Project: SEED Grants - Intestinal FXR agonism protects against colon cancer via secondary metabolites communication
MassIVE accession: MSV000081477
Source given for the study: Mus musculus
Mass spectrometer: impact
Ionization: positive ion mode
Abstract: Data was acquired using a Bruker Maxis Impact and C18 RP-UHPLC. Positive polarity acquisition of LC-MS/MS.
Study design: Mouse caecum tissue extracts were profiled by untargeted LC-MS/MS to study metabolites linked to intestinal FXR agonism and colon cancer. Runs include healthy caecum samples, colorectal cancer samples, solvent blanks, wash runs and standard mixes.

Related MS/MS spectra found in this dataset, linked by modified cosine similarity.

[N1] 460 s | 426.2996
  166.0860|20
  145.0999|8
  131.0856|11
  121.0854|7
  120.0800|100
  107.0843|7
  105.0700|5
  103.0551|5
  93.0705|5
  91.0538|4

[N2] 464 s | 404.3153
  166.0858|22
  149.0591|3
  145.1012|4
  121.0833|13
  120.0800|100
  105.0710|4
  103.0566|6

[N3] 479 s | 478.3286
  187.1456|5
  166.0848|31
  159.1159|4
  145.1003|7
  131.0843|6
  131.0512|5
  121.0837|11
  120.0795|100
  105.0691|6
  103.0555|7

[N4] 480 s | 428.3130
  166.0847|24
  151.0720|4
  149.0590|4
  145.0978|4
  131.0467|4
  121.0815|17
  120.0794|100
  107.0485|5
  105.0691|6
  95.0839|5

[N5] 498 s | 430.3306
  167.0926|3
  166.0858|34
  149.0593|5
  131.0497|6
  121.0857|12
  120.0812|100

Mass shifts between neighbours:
N2 to N3: +74.0133, +C6H2
N2 to N5: +26.0153, +C2H2
N2 to N4: +23.9977, +C2
N1 to N3: +52.0290, +C4H4

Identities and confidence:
N2: C25H41NO3, [M+H]+: Phe-C16:0 or an isomer (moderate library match). CCCCCCCCCCCCCCCC(=O)NC(Cc1ccccc1)C(=O)O The spectrum does not separate it from FA 16:0 amide of phenylalanine.
N3: C31H43NO3, seen as [M+H]+: FA 22:5 amide of phenylalanine. Double-bond position and branching are not determined. Compound class: N-acyl amide.
N5: C27H44NO3+; most likely C27H43NO3 as [M+H]+. No structure assigned. Class: Carboxylic acids and derivatives. (p = 0.98)
N4: C27H42NO3+; most likely C27H41NO3 as [M+H]+. No structure assigned. Class: Carboxylic acids and derivatives. (p = 0.96)
N1: C27H40NO3+; most likely C27H39NO3 as [M+H]+. No structure assigned. (p = 0.95)
